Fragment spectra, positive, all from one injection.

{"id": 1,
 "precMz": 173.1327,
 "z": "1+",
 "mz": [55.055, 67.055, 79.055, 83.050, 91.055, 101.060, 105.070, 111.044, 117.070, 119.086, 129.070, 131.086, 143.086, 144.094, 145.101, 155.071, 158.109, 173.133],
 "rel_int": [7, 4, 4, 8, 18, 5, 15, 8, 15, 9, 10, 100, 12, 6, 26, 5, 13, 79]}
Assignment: The ion is C13H17+. Confidence 1.00. Energy setting: 27.5.
Annotated peaks: m/z 55.055 C4H7+; m/z 67.055 C5H7+; m/z 79.055 C6H7+ loss of C7H10; m/z 91.055 C7H7+ loss of C6H10; m/z 105.070 C8H9+ loss of C5H8; m/z 117.070 C9H9+ loss of C4H8; m/z 119.086 C9H11+ loss of C4H6; m/z 129.070 C10H9+ loss of C3H8; m/z 131.086 C10H11+ loss of C3H6; m/z 143.086 C11H11+ loss of C2H6; m/z 145.101 C11H13+ loss of C2H4; m/z 158.109 C12H14+•; m/z 173.133 C13H17+ precursor

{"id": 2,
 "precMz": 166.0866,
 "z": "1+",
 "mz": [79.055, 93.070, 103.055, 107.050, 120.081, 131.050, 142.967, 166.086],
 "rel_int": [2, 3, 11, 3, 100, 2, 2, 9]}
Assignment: Phenylalanine, C9H11NO2, [M+H]+, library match (level 2). SMILES NC(Cc1ccccc1)C(=O)O Isomers are not excluded. Belongs to Carboxylic acids and derivatives. Energy setting: 27.5.
Annotated peaks: m/z 79.055 C6H7+ loss of C3H5NO2; m/z 93.070 C7H9+ loss of C2H3NO2; m/z 103.055 C8H7+ loss of CH5NO2; m/z 107.050 C7H7O+ loss of C2H5NO; m/z 120.081 C8H10N+ loss of CH2O2; m/z 131.050 C9H7O+ loss of H2O + NH3; m/z 166.086 C9H12NO2+ precursor

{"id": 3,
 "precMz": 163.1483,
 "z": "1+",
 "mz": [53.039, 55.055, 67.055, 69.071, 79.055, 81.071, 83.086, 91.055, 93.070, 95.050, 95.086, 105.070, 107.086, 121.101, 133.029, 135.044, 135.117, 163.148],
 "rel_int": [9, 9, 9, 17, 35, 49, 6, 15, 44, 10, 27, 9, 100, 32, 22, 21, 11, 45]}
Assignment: The ion is C12H19+. Confidence 0.99. Energy setting: 27.5.
Annotated peaks: m/z 53.039 C4H5+; m/z 55.055 C4H7+; m/z 67.055 C5H7+ loss of C7H12; m/z 69.071 C5H9+ loss of C7H10; m/z 79.055 C6H7+ loss of C6H12; m/z 81.071 C6H9+ loss of C6H10; m/z 83.086 C6H11+ loss of C6H8; m/z 91.055 C7H7+ loss of C5H12; m/z 93.070 C7H9+ loss of C5H10; m/z 95.086 C7H11+ loss of C5H8; m/z 105.070 C8H9+ loss of C4H10; m/z 107.086 C8H11+ loss of C4H8; m/z 121.101 C9H13+ loss of C3H6; m/z 135.117 C10H15+ loss of C2H4; m/z 163.148 C12H19+ precursor

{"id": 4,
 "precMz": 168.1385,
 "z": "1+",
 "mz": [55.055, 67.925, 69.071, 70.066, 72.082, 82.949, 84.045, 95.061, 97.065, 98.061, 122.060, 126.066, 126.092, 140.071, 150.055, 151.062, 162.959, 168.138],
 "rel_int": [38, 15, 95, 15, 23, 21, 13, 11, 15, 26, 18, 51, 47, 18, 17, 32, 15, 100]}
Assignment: The ion is C10H18NO+. Confidence 0.98. Energy setting: 27.5.
Annotated peaks: m/z 55.055 C4H7+; m/z 69.071 C5H9+ loss of C5H9NO; m/z 70.066 C4H8N+ loss of C6H10O; m/z 72.082 C4H10N+ loss of C6H8O; m/z 84.045 C4H6NO+ loss of C6H12; m/z 97.065 C6H9O+ loss of C4H9N; m/z 98.061 C5H8NO+ loss of C5H10; m/z 126.092 C7H12NO+ loss of C3H6; m/z 168.138 C10H18NO+ precursor

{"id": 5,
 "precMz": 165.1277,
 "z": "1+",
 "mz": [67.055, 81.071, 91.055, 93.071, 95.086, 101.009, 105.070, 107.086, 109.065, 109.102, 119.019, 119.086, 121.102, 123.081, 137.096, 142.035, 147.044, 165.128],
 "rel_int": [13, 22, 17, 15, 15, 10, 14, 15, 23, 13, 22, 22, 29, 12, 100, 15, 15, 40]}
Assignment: The ion is C11H17O+. Confidence 1.00. Energy setting: 27.5.
Annotated peaks: m/z 67.055 C5H7+ loss of C6H10O; m/z 81.071 C6H9+ loss of C5H8O; m/z 91.055 C7H7+ loss of C4H10O; m/z 93.071 C7H9+ loss of C4H8O; m/z 95.086 C7H11+ loss of C4H6O; m/z 105.070 C8H9+ loss of C3H8O; m/z 107.086 C8H11+ loss of C3H6O; m/z 109.065 C7H9O+ loss of C4H8; m/z 109.102 C8H13+ loss of C3H4O; m/z 119.086 C9H11+ loss of C2H6O; m/z 121.102 C9H13+ loss of C2H4O; m/z 123.081 C8H11O+ loss of C3H6; m/z 137.096 C9H13O+ loss of C2H4; m/z 165.128 C11H17O+ precursor

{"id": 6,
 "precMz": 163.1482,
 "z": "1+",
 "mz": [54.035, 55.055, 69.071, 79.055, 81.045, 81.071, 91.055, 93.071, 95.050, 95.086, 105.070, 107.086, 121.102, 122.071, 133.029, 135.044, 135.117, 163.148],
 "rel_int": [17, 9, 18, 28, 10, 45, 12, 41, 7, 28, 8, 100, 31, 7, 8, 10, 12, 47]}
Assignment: The ion is C12H19+. Confidence 1.00. Energy setting: 27.5.
Annotated peaks: m/z 55.055 C4H7+; m/z 69.071 C5H9+ loss of C7H10; m/z 79.055 C6H7+ loss of C6H12; m/z 81.071 C6H9+ loss of C6H10; m/z 91.055 C7H7+ loss of C5H12; m/z 93.071 C7H9+ loss of C5H10; m/z 95.086 C7H11+ loss of C5H8; m/z 105.070 C8H9+ loss of C4H10; m/z 107.086 C8H11+ loss of C4H8; m/z 121.102 C9H13+ loss of C3H6; m/z 135.117 C10H15+ loss of C2H4; m/z 163.148 C12H19+ precursor

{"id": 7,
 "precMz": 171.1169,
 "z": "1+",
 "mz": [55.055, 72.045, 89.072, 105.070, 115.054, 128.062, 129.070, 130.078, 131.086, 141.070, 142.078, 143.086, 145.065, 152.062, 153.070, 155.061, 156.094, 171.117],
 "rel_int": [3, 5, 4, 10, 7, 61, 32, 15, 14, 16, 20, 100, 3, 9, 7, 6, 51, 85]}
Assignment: The ion is C13H15+. Confidence 0.99. Energy setting: 27.5.
Annotated peaks: m/z 105.070 C8H9+ loss of C5H6; m/z 115.054 C9H7+ loss of C4H8; m/z 128.062 C10H8+•; m/z 129.070 C10H9+ loss of C3H6; m/z 130.078 C10H10+•; m/z 131.086 C10H11+ loss of C3H4; m/z 141.070 C11H9+ loss of C2H6; m/z 142.078 C11H10+•; m/z 143.086 C11H11+ loss of C2H4; m/z 156.094 C12H12+•; m/z 171.117 C13H15+ precursor

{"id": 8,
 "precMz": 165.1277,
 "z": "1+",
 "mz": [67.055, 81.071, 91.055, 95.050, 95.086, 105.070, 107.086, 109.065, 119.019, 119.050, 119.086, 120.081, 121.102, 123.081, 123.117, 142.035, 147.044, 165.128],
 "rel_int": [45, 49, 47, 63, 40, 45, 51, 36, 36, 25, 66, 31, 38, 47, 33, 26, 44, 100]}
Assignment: Precursor ion composition C11H17O+; no structure assigned. Energy setting: 27.5.
Annotated peaks: m/z 67.055 C5H7+ loss of C6H10O; m/z 81.071 C6H9+ loss of C5H8O; m/z 91.055 C7H7+ loss of C4H10O; m/z 95.050 C6H7O+ loss of C5H10; m/z 95.086 C7H11+ loss of C4H6O; m/z 105.070 C8H9+ loss of C3H8O; m/z 107.086 C8H11+ loss of C3H6O; m/z 109.065 C7H9O+ loss of C4H8; m/z 119.086 C9H11+ loss of C2H6O; m/z 121.102 C9H13+ loss of C2H4O; m/z 123.081 C8H11O+ loss of C3H6; m/z 123.117 C9H15+ loss of C2H2O; m/z 165.128 C11H17O+ precursor

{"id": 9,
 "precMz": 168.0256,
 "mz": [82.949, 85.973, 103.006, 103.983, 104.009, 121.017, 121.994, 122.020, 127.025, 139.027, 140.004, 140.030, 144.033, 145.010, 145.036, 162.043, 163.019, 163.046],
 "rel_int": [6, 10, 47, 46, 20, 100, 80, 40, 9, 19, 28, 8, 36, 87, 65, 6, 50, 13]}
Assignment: Not annotated. Energy setting: 27.5.

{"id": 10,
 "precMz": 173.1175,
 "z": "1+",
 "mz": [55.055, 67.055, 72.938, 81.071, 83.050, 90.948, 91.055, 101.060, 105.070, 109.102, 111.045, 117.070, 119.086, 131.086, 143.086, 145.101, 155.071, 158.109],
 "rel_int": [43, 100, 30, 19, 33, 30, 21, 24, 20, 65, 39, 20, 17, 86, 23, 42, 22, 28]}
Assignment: Ion C9H17O3+, likely [M+H]+ of C9H16O3; structure open. Confidence 0.96. Energy setting: 27.5.
Annotated peaks: m/z 55.055 C4H7+; m/z 67.055 C5H7+; m/z 81.071 C6H9+ loss of C3H8O3; m/z 83.050 C5H7O+ loss of C4H10O2; m/z 91.055 C7H7+ loss of C2H10O3; m/z 101.060 C5H9O2+ loss of C4H8O; m/z 105.070 C8H9+ loss of CH8O3; m/z 109.102 C8H13+ loss of CH2O2 + H2O; m/z 111.045 C6H7O2+ loss of C3H10O; m/z 119.086 C9H11+ loss of 3 H2O

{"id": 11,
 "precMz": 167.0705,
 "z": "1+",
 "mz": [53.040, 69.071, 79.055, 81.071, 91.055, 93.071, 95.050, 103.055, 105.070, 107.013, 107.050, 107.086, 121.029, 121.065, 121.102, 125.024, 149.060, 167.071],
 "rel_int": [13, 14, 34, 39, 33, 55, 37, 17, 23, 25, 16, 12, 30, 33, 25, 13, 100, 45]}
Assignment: Ion C9H11O3+, likely [M+H]+ of C9H10O3; structure open. Confidence 0.85. Energy setting: 27.5.
Annotated peaks: m/z 53.040 C4H5+; m/z 69.071 C5H9+ loss of C4H2O3; m/z 79.055 C6H7+ loss of C3H4O3; m/z 81.071 C6H9+ loss of C3H2O3; m/z 91.055 C7H7+ loss of C2H4O3; m/z 93.071 C7H9+ loss of C2H2O3; m/z 95.050 C6H7O+ loss of C3H4O2; m/z 103.055 C8H7+ loss of CH2O2 + H2O; m/z 105.070 C8H9+ loss of CH2O3; m/z 107.050 C7H7O+ loss of C2H4O2; m/z 121.029 C7H5O2+ loss of C2H6O; m/z 121.065 C8H9O+ loss of CH2O2; m/z 125.024 C6H5O3+ loss of C3H6; m/z 149.060 C9H9O2+ loss of H2O; m/z 167.071 C9H11O3+ precursor
Possible structures for C9H10O3 [M+H]+ (probability): 3-phenyllactic acid, O=C(O)C(O)Cc1ccccc1, p=17%; O=C(O)CC(O)c1ccccc1, p=4%; not listed, p=79%

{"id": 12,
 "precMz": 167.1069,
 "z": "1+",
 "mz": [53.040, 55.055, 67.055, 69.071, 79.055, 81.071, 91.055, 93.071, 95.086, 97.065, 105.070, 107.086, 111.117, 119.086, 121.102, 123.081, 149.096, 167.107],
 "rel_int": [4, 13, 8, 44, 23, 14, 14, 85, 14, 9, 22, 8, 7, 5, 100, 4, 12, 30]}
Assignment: Ion C10H15O2+, likely [M+H]+ of C10H14O2; structure open. Confidence 0.96. Energy setting: 27.5.
Annotated peaks: m/z 55.055 C4H7+; m/z 67.055 C5H7+; m/z 69.071 C5H9+ loss of C5H6O2; m/z 79.055 C6H7+ loss of C4H8O2; m/z 81.071 C6H9+ loss of C4H6O2; m/z 91.055 C7H7+ loss of C3H8O2; m/z 93.071 C7H9+ loss of C3H6O2; m/z 95.086 C7H11+ loss of C3H4O2; m/z 97.065 C6H9O+ loss of C4H6O; m/z 105.070 C8H9+ loss of C2H6O2; m/z 107.086 C8H11+ loss of C2H4O2; m/z 111.117 C8H15+ loss of C2O2; m/z 119.086 C9H11+ loss of CH4O2; m/z 121.102 C9H13+ loss of CH2O2; m/z 149.096 C10H13O+ loss of H2O; m/z 167.107 C10H15O2+ precursor
Possible structures for C10H14O2 [M+H]+ (probability): Nepetalactone, CC1=COC(=O)C2C(C)CCC12, p=8%; 3-propan-2-ylidene-5-prop-1-en-2-yloxolan-2-one, C=C(C)C1CC(=C(C)C)C(=O)O1, p=8%; Mintlactone, CC1=C2CCC(C)CC2OC1=O, p=4%; 2,4-dimethyl-3-(2-methylprop-1-enyl)-2H-furan-5-one, CC(C)=CC1=C(C)C(=O)OC1C, p=4%; not listed, p=76%

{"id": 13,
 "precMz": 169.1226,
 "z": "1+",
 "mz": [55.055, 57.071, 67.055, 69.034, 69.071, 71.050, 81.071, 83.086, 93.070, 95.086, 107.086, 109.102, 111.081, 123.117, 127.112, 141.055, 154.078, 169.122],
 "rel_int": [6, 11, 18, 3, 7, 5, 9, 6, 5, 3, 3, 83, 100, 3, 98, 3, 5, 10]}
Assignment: The ion is C10H17O2+. Confidence 1.00. Energy setting: 27.5.
Annotated peaks: m/z 55.055 C4H7+; m/z 57.071 C4H9+; m/z 67.055 C5H7+; m/z 69.071 C5H9+; m/z 71.050 C4H7O+ loss of C6H10O; m/z 81.071 C6H9+ loss of C4H8O2; m/z 83.086 C6H11+ loss of C4H6O2; m/z 93.070 C7H9+ loss of C3H8O2; m/z 109.102 C8H13+ loss of C2H4O2; m/z 111.081 C7H11O+ loss of C3H6O; m/z 127.112 C8H15O+ loss of C2H2O; m/z 169.122 C10H17O2+ precursor

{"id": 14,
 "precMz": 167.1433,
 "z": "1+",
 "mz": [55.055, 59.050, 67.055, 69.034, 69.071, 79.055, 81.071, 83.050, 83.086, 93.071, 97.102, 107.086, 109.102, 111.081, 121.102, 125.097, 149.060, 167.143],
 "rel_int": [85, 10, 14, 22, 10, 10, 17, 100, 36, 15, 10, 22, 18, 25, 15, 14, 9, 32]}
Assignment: Ion C11H19O+, likely [M+H]+ of C11H18O; structure open. Confidence 0.98. Energy setting: 27.5.
Annotated peaks: m/z 55.055 C4H7+; m/z 59.050 C3H7O+; m/z 67.055 C5H7+; m/z 69.034 C4H5O+ loss of C7H14; m/z 69.071 C5H9+ loss of C6H10O; m/z 79.055 C6H7+ loss of C5H12O; m/z 81.071 C6H9+ loss of C5H10O; m/z 83.050 C5H7O+ loss of C6H12; m/z 83.086 C6H11+ loss of C5H8O; m/z 93.071 C7H9+ loss of C4H10O; m/z 97.102 C7H13+ loss of C4H6O; m/z 107.086 C8H11+ loss of C3H8O; m/z 109.102 C8H13+ loss of C3H6O; m/z 111.081 C7H11O+ loss of C4H8; m/z 121.102 C9H13+ loss of C2H6O; m/z 125.097 C8H13O+ loss of C3H6; m/z 167.143 C11H19O+ precursor

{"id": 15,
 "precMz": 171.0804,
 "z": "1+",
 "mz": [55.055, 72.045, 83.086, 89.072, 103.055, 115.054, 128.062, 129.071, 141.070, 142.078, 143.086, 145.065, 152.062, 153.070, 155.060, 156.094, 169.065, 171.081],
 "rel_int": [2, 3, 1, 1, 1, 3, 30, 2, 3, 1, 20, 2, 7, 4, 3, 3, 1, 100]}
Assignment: Ion C12H11O+, likely [M+H]+ of C12H10O; structure open. Class: Naphthalenes. Confidence 0.90. Energy setting: 27.5.
Annotated peaks: m/z 55.055 C4H7+; m/z 115.054 C9H7+ loss of C3H4O; m/z 128.062 C10H8+•; m/z 129.071 C10H9+ loss of C2H2O; m/z 141.070 C11H9+ loss of CH2O; m/z 143.086 C11H11+ loss of CO; m/z 145.065 C10H9O+ loss of C2H2; m/z 152.062 C12H8+•; m/z 153.070 C12H9+ loss of H2O; m/z 171.081 C12H11O+ precursor

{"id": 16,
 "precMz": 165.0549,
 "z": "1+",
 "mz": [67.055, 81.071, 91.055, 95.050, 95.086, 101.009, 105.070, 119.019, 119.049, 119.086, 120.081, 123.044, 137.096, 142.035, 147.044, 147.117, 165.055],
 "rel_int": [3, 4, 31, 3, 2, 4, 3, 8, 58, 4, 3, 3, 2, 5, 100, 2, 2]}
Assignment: C9H8O3, seen as [M+H]+. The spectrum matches p-coumaric acid, c1cc(C=CC(=O)O)ccc1O (MSI level 2). The isomer 3-hydroxycinnamic acid (O=C(O)C=Cc1cccc(O)c1) fits about as well. Belongs to Cinnamic acids and derivatives. Energy setting: 27.5.
Annotated peaks: m/z 91.055 C7H7+ loss of C2H2O3; m/z 95.050 C6H7O+ loss of C3H2O2; m/z 119.049 C8H7O+ loss of CH2O2; m/z 123.044 C7H7O2+ loss of C2H2O; m/z 147.044 C9H7O2+ loss of H2O; m/z 165.055 C9H9O3+ precursor

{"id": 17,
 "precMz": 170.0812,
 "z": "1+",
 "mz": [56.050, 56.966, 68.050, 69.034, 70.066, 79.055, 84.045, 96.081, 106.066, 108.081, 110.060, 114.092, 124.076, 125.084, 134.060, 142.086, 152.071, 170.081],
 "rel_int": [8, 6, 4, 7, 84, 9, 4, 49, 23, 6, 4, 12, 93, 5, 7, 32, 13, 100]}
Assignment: The ion is C8H12NO3+. Confidence 1.00. Energy setting: 27.5.
Annotated peaks: m/z 56.050 C3H6N+; m/z 68.050 C4H6N+; m/z 69.034 C4H5O+; m/z 70.066 C4H8N+; m/z 79.055 C6H7+ loss of C2H5NO3; m/z 96.081 C6H10N+ loss of C2H2O3; m/z 106.066 C7H8N+ loss of CH2O2 + H2O; m/z 108.081 C7H10N+ loss of CH2O3; m/z 110.060 C6H8NO+ loss of C2H4O2; m/z 114.092 C6H12NO+ loss of C2O2; m/z 124.076 C7H10NO+ loss of CH2O2; m/z 134.060 C8H8NO+ loss of 2 H2O; m/z 142.086 C7H12NO2+ loss of CO; m/z 152.071 C8H10NO2+ loss of H2O; m/z 170.081 C8H12NO3+ precursor
Possible structures for C8H11NO3 [M+H]+ (probability): CC1OC(=O)C2CCCN2C1=O, p=13%; not listed, p=87%

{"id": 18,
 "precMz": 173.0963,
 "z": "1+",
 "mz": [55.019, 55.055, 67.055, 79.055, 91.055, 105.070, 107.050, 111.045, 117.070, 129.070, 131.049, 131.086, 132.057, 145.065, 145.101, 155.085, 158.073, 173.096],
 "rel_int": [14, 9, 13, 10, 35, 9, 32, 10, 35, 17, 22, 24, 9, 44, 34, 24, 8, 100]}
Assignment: The ion is C12H13O+. Confidence 1.00. Energy setting: 27.5.
Annotated peaks: m/z 55.019 C3H3O+; m/z 55.055 C4H7+; m/z 67.055 C5H7+; m/z 79.055 C6H7+ loss of C6H6O; m/z 91.055 C7H7+ loss of C5H6O; m/z 105.070 C8H9+ loss of C4H4O; m/z 107.050 C7H7O+ loss of C5H6; m/z 117.070 C9H9+ loss of C3H4O; m/z 129.070 C10H9+ loss of C2H4O; m/z 131.049 C9H7O+ loss of C3H6; m/z 131.086 C10H11+ loss of C2H2O; m/z 132.057 C9H8O+•; m/z 145.065 C10H9O+ loss of C2H4; m/z 145.101 C11H13+ loss of CO; m/z 155.085 C12H11+ loss of H2O; m/z 158.073 C11H10O+•; m/z 173.096 C12H13O+ precursor

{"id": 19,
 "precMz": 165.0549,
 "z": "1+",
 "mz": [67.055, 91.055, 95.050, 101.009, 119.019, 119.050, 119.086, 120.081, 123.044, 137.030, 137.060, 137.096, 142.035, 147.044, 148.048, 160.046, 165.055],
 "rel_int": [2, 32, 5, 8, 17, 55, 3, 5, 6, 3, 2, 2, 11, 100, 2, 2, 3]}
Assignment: p-coumaric acid, C9H8O3, [M+H]+, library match (level 2). SMILES O=C(O)C=Cc1ccc(O)cc1 Could also be 3-hydroxycinnamic acid (O=C(O)C=Cc1cccc(O)c1). Class: Phenylpropanoids and polyketides > Cinnamic acids and derivatives. Energy setting: 27.5.
Annotated peaks: m/z 91.055 C7H7+ loss of C2H2O3; m/z 95.050 C6H7O+ loss of C3H2O2; m/z 119.050 C8H7O+ loss of CH2O2; m/z 123.044 C7H7O2+ loss of C2H2O; m/z 147.044 C9H7O2+ loss of H2O; m/z 165.055 C9H9O3+ precursor

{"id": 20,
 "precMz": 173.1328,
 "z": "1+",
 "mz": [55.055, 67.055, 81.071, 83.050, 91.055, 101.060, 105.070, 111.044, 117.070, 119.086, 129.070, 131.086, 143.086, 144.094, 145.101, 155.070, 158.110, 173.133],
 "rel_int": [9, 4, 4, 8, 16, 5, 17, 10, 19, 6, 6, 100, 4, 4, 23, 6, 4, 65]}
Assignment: The ion is C13H17+. Confidence 1.00. Energy setting: 27.5.
Annotated peaks: m/z 55.055 C4H7+; m/z 81.071 C6H9+ loss of C7H8; m/z 91.055 C7H7+ loss of C6H10; m/z 105.070 C8H9+ loss of C5H8; m/z 117.070 C9H9+ loss of C4H8; m/z 119.086 C9H11+ loss of C4H6; m/z 129.070 C10H9+ loss of C3H8; m/z 131.086 C10H11+ loss of C3H6; m/z 143.086 C11H11+ loss of C2H6; m/z 145.101 C11H13+ loss of C2H4; m/z 173.133 C13H17+ precursor

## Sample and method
Species named by the depositors: Lycium chinense
Mass spectrometer: Q Exactive
Data set: Reference metabolome of Lycium chinense, several tissues, redundant spectra removed
